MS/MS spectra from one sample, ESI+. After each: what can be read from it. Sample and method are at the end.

{"spectrum": 1, "prec_mz": 369.2388, "charge_state": "1+", "ions": {"57.0694": [9.3, "C4H9+"], "71.0849": [18.4, "C5H11+"], "85.1005": [15.8, "C6H13+"], "89.0590": [14.0, "C4H9O2+"], "98.9834": [47.5, "H4O4P+"], "124.9991": [7.0, "C2H6O4P+"], "187.0355": [100.0, "C4H12O6P+ (C13H26 lost)"], "188.0389": 5.7}}
Interpretation: Likely formula C17H37O6P ([M+H]+, ion C17H38O6P+). (p = 0.93). Observed at 9.0 min.
Candidates for C17H37O6P [M+H]+, with the chance of each: 2-(2-tridecoxyethoxy)ethyl dihydrogen phosphate, CCCCCCCCCCCCCOCCOCCOP(=O)(O)O, p=0.23 | 2-[2-(11-methyldodecoxy)ethoxy]ethyl dihydrogen phosphate, CC(C)CCCCCCCCCCOCCOCCOP(=O)(O)O, p=0.13 | not listed, p=0.64

{"spectrum": 2, "prec_mz": 524.4501, "charge_state": "1+", "ions": {"57.0700": [38.3, "C4H9+"], "59.0493": [9.3, "C3H7O+"], "69.0699": [10.6, "C5H9+"], "71.0849": [89.0, "C5H11+"], "83.0853": [9.5, "C6H11+"], "85.1004": [100.0, "C6H13+"], "87.0437": [11.7, "C4H7O2+"], "87.0801": [11.8, "C5H11O+"], "89.0590": 46.5, "97.1005": [22.3, "C7H13+"], "99.1158": [14.7, "C7H15+"], "103.0745": [22.6, "C5H11O2+"], "111.1161": [34.4, "C8H15+"], "113.1325": [8.9, "C8H17+"], "117.0904": [5.4, "C6H13O2+"], "125.1318": [19.9, "C9H17+"], "127.1477": [11.7, "C9H19+"], "131.1063": [9.0, "C7H15O2+"], "133.0849": 16.5, "147.1004": [17.1, "C7H15O3+"], "191.1270": [7.6, "C9H19O4+"], "444.3397": 7.7}}
Interpretation: Likely formula C28H58O7 ([M+NH4]+, ion C28H62NO7+). Likely class: Organooxygen compounds. (p = 0.94). Observed at 10.7 min.
Candidates for C28H58O7 [M+NH4]+, with the chance of each: CCCCCCCCCCCCCOCC(C)OCC(C)OCC(C)OCCOCCOCCO, p=0.21 | not listed, p=0.79

{"spectrum": 3, "prec_mz": 317.2674, "charge_state": "1+", "ions": {"69.0692": [7.0, "C5H9+"], "71.0848": [12.2, "C5H11+"], "81.0691": [33.3, "C6H9+"], "83.0848": [6.1, "C6H11+"], "85.1003": [11.2, "C6H13+"], "95.0846": [20.8, "C7H11+"], "99.0796": [66.4, "C6H11O+"], "109.1003": [18.3, "C8H13+"], "117.0901": [38.1, "C6H13O2+"], "123.1157": [9.1, "C9H15+ (C9H22O4 lost)"], "135.1000": [6.1, "C6H15O3+ (C12H22O lost)"], "145.1003": [4.4, "C11H13+ (C7H24O4 lost)"], "147.1155": [4.8, "C11H15+ (C7H22O4 lost)"], "183.1732": [29.0, "C12H23O+ (C6H14O3 lost)"], "201.1837": [15.0, "C12H25O2+ (C6H12O2 lost)"], "215.1403": 4.8, "257.1511": 4.5, "271.1665": 5.7, "271.2037": 8.5, "299.1617": 6.6, "299.1972": 12.8, "299.2562": [100.0, "C18H35O3+ (H2O lost)"]}}
Interpretation: Likely formula C18H36O4 ([M+H]+, ion C18H37O4+). Likely class: Fatty Acyls. (p = 0.99). Observed at 10.0 min.

{"spectrum": 4, "prec_mz": 299.2570, "charge_state": "1+", "ions": {"57.0694": [5.6, "C4H9+"], "67.0537": [2.2, "C5H7+"], "69.0693": [3.9, "C5H9+"], "71.0486": [3.8, "C4H7O+"], "71.0850": [9.2, "C5H11+"], "79.0536": [2.3, "C6H7+"], "81.0692": [23.0, "C6H9+"], "82.0725": 1.5, "83.0849": [7.2, "C6H11+"], "85.1005": [10.9, "C6H13+"], "95.0848": [21.9, "C7H11+"], "96.0881": 1.5, "97.1004": [3.8, "C7H13+"], "99.0797": [35.6, "C6H11O+"], "100.0830": 1.9, "109.1004": [20.2, "C8H13+ (C10H22O3 lost)"], "123.1161": [5.6, "C9H15+ (C9H20O3 lost)"], "165.1628": [4.1, "C12H21+ (C6H14O3 lost)"], "183.1734": [25.1, "C12H23O+ (C6H12O2 lost)"], "184.1767": 2.4, "201.1839": [8.9, "C12H25O2+ (C6H10O lost)"], "299.2566": [100.0, "C18H35O3+ (precursor)"]}}
Interpretation: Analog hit: MG 12:0 | [M+H-H2O]+ | delta +42.0470 | +C3H6. Ion formula C18H35O3+. The link is tentative. Possibly an in-source product of scan 3. Observed at 10.0 min.

{"spectrum": 5, "prec_mz": 568.3379, "charge_state": "1+", "ions": {"104.1061": [31.7, "C5H14NO+"], "184.0721": [100.0, "C5H15NO4P+"], "217.1028": 10.1, "218.1062": 6.7, "235.0320": 5.6, "279.0580": 13.0, "280.0621": 5.6, "297.0696": 5.7, "356.2839": 8.6, "400.3084": 6.4}}
Interpretation: LPC 22:6, C30H50NO7P, [M+H]+; lysophosphatidylcholine by its class-specific fragments. The chain is known only by its carbons and double bonds. Observed at 9.1 min.

{"spectrum": 6, "prec_mz": 531.3849, "charge_state": "1+", "ions": {"71.0849": [18.2, "C5H11+"], "85.1005": [18.3, "C6H13+"], "89.0590": 50.6, "124.9991": 100.0, "169.0251": 70.9, "177.1114": 10.9, "213.0511": 18.6, "257.0770": 11.7}}
Interpretation: Likely formula C27H56O8 ([M+Na]+, ion C27H56NaO8+). This ion alone may not settle the call. (p = 0.92). Observed at 10.0 min.

{"spectrum": 7, "prec_mz": 332.3302, "charge_state": "1+", "ions": {"58.0647": [0.6, "C3H8N+"], "91.0536": [7.6, "C7H7+"], "240.2675": [13.7, "C16H34N+ (C7H8 lost)"], "241.2708": 2.4, "332.3296": [100.0, "C23H42N+ (precursor)"]}}
Interpretation: The ion is C23H42N+. (p = 1.00). Observed at 9.3 min.

{"spectrum": 8, "prec_mz": 538.4660, "charge_state": "1+", "ions": {"57.0700": [41.1, "C4H9+"], "59.0486": [15.5, "C3H7O+"], "69.0693": [11.4, "C5H9+"], "71.0849": [92.3, "C5H11+"], "83.0850": [8.7, "C6H11+"], "85.1005": [100.0, "C6H13+"], "87.0802": [5.0, "C5H11O+"], "89.0590": 26.2, "97.1006": [15.5, "C7H13+"], "99.1161": [13.5, "C7H15+"], "101.0589": [6.8, "C5H9O2+"], "103.0747": [30.8, "C5H11O2+"], "111.1161": [34.1, "C8H15+"], "113.1315": [9.9, "C8H17+"], "117.0905": [4.8, "C6H13O2+"], "125.1317": [22.5, "C9H17+"], "127.1477": [5.6, "C9H19+"], "131.1065": [5.8, "C7H15O2+"], "147.1006": [20.9, "C7H15O3+"], "161.1163": [6.5, "C8H17O3+"], "205.1431": 4.8, "223.1533": [5.1, "C10H23O5+"]}}
Interpretation: Likely formula C29H60O7 ([M+NH4]+, ion C29H64NO7+). (p = 0.91). Observed at 11.0 min.
Candidates for C29H60O7 [M+NH4]+, with the chance of each: CCCCCCCCCCCCCOCC(C)OCC(C)OCC(C)OCC(C)OCCOCCO, p=0.25 | CCCCCCCCCCCCCCOCC(C)OCC(C)OCC(C)OCCOCCOCCO, p=0.04 | CCCCCCCCCCCCCCCOCC(C)OCC(C)OCCOCCOCCOCCO, p=0.03 | not listed, p=0.68

{"spectrum": 9, "prec_mz": 626.4821, "charge_state": "1+", "ions": {"57.0699": [9.5, "C4H9+"], "71.0849": [16.9, "C5H11+"], "85.1006": [20.2, "C6H13+"], "89.0593": [15.2, "C4H9O2+"], "117.8414": 4.0, "130.8397": 4.1, "133.0852": [11.5, "C6H13O3+"], "147.1004": [6.3, "C7H15O3+"], "187.0473": 4.2, "248.2318": 4.3, "260.1571": 4.1, "272.0215": 4.5, "283.2614": [100.0, "C18H35O2+"], "469.5005": 4.6, "496.4555": 5.1, "510.6998": 4.1, "570.9579": 6.1, "604.8563": 4.1}}
Interpretation: Likely formula C32H64O10 ([M+NH4]+, ion C32H68NO10+). (p = 0.95). Observed at 10.8 min.
Candidates for C32H64O10 [M+NH4]+, with the chance of each: CCCCCCCCCCCCCCCC(=O)OCCOCCOCCOCCOCCOCCOCCOCCO, p=0.50 | not listed, p=0.50

{"spectrum": 10, "prec_mz": 861.5883, "charge_state": "1+", "ions": {"89.0589": [0.7, "C4H9O2+"], "116.8914": 0.6, "123.1160": [0.7, "C9H15+"], "204.0927": 0.6, "227.1278": 0.9, "227.1988": [9.9, "C14H27O2+"], "243.8894": 0.7, "271.9648": 0.7, "283.2627": 1.3, "293.2124": 0.6, "307.2619": [0.6, "C20H35O2+"], "309.2772": [1.6, "C20H37O2+"], "321.2411": [0.7, "C20H33O3+"], "323.2567": [1.6, "C20H35O3+"], "325.2729": 1.1, "337.2363": 1.5, "337.3082": [1.2, "C22H41O2+"], "353.3028": [1.1, "C22H41O3+"], "385.1786": 1.0, "427.1603": 0.6, "550.9349": 0.7, "861.5837": [100.0, "C44H86NaO14+ (precursor)"]}}
Interpretation: Likely formula C44H86O14 ([M+Na]+, ion C44H86NaO14+). This ion alone may not settle the call. (p = 0.92). Observed at 11.4 min.

{"spectrum": 11, "prec_mz": 900.6597, "charge_state": "1+", "ions": {"89.0589": [4.4, "C4H9O2+"], "133.0850": [4.8, "C6H13O3+"], "157.0842": [4.4, "C8H13O3+"], "171.1367": [73.7, "C10H19O2+"], "185.1532": [4.2, "C11H21O2+"], "199.1677": [67.0, "C12H23O2+"], "227.1988": [100.0, "C14H27O2+"], "241.2144": [7.9, "C15H29O2+"], "255.2298": [90.0, "C16H31O2+"], "283.2611": [6.4, "C18H35O2+"], "311.2915": [5.5, "C20H39O2+"], "312.2943": 4.3}}
Interpretation: Likely formula C46H90O15 ([M+NH4]+, ion C46H94NO15+). (p = 0.93). Observed at 11.4 min.
Candidates for C46H90O15 [M+NH4]+, with the chance of each: CCCCCCCCCCCC(=O)OCCOCCOCCOCCOCCOCCOCCOCCOCCOCCOCCOCCOC(=O)CCCCCCCCC, p=0.48 | CCCCCCCCCCCCCC(=O)OCCOCCOCCOCCOCCOCCOCCOCCOCCOCCOCCOCCOC(=O)CCCCCCC (in silico), p=0.08 | not listed, p=0.44

{"spectrum": 12, "prec_mz": 856.6330, "charge_state": "1+", "ions": {"171.1367": [15.7, "C10H19O2+"], "199.1679": [93.6, "C12H23O2+"], "227.1988": [100.0, "C14H27O2+"], "255.2299": [19.8, "C16H31O2+"]}}
Interpretation: Likely formula C44H86O14 ([M+NH4]+, ion C44H90NO14+). (p = 0.95). Observed at 11.4 min.
Candidates for C44H86O14 [M+NH4]+, with the chance of each: CCCCCCCCCCCC(=O)OCCOCCOCCOCCOCCOCCOCCOCCOCCOCCOCCOC(=O)CCCCCCCCC, p=0.25 | CCCCCCCCCCCCCC(=O)OCCOCCOCCOCCOCCOCCOCCOCCOCCOCCOCCOC(=O)CCCCCCC (in silico), p=0.16 | not listed, p=0.59

{"spectrum": 13, "prec_mz": 391.3401, "charge_state": "1+", "ions": {"57.0693": [52.1, "C4H9+"], "59.0486": [7.6, "C3H7O+"], "69.0692": [12.6, "C5H9+"], "71.0849": [95.5, "C5H11+"], "72.0882": 6.8, "83.0848": [9.1, "C6H11+"], "85.1004": [100.0, "C6H13+"], "86.1037": 9.7, "87.0434": [5.1, "C4H7O2+"], "89.0589": 61.6, "97.1004": [20.6, "C7H13+"], "99.1160": [12.4, "C7H15+"], "103.0745": [10.8, "C5H11O2+"], "111.1159": [29.2, "C8H15+"], "113.1315": [7.5, "C8H17+"], "125.1314": [5.0, "C9H17+"], "131.1059": [6.4, "C7H15O2+"], "133.0850": 34.8, "147.1005": [8.1, "C7H15O3+"], "209.1373": [4.9, "C9H21O5+ (C13H26 lost)"]}}
Interpretation: Likely formula C22H46O5 ([M+H]+, ion C22H47O5+). Likely class: Organooxygen compounds. (p = 0.97). Observed at 10.4 min.
Candidates for C22H46O5 [M+H]+, with the chance of each: 2-[2-[2-(2-tetradecoxyethoxy)ethoxy]ethoxy]ethanol, CCCCCCCCCCCCCCOCCOCCOCCOCCO, p=0.16 | CCCCCCCCCCCCCOCC(C)OCCOCCOCCO (in silico), p=0.03 | not listed, p=0.81

{"spectrum": 14, "prec_mz": 355.2229, "charge_state": "1+", "ions": {"57.0694": [19.9, "C4H9+"], "71.0849": [36.4, "C5H11+"], "73.0642": [5.9, "C4H9O+"], "85.1005": [35.7, "C6H13+"], "89.0590": [65.0, "C4H9O2+"], "97.1004": [5.9, "C7H13+"], "98.9834": [94.7, "H4O4P+"], "124.9990": [25.1, "C2H6O4P+"], "169.0251": [8.8, "C4H10O5P+ (C12H26O lost)"], "187.0356": [100.0, "C4H12O6P+ (C12H24 lost)"], "188.0390": 4.1, "355.2233": [4.4, "C16H36O6P+ (precursor)"]}}
Interpretation: Likely formula C16H35O6P ([M+H]+, ion C16H36O6P+). (p = 0.99). Observed at 9.1 min.
Candidates for C16H35O6P [M+H]+, with the chance of each: 2-(2-dodecoxyethoxy)ethyl dihydrogen phosphate, CCCCCCCCCCCCOCCOCCOP(=O)(O)O, p=0.46 | not listed, p=0.54

{"spectrum": 15, "prec_mz": 531.3272, "charge_state": "1+", "ions": {"57.0693": [9.6, "C4H9+"], "71.0849": [15.0, "C5H11+"], "85.1004": [15.4, "C6H13+"], "89.0589": [51.2, "C4H9O2+"], "124.9990": [100.0, "C2H6O4P+"], "133.0851": [28.1, "C6H13O3+"], "169.0250": [66.5, "C4H10O5P+"], "170.0283": 4.6, "177.1111": [9.6, "C8H17O4+"], "187.0355": [4.0, "C4H12O6P+"], "213.0511": [15.6, "C6H14O6P+"], "231.0614": [7.1, "C6H16O7P+"], "257.0771": [11.0, "C8H18O7P+"], "275.0875": [5.0, "C8H20O8P+"], "301.1030": [4.3, "C10H22O8P+"], "319.1135": [4.2, "C10H24O9P+"], "363.1393": [6.8, "C12H28O10P+ (C12H24 lost)"]}}
Interpretation: Likely formula C24H51O10P ([M+H]+, ion C24H52O10P+). (p = 0.97). Observed at 9.5 min.
Candidates for C24H51O10P [M+H]+, with the chance of each: CCCCCCCCCCCCOCCOCCOCCOCCOCCOCCOP(=O)(O)O (in silico), p=0.21 | not listed, p=0.79

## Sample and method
Source given for the study: environmental samples
Mass spectrometer: LTQ Orbitrap Elite
Material: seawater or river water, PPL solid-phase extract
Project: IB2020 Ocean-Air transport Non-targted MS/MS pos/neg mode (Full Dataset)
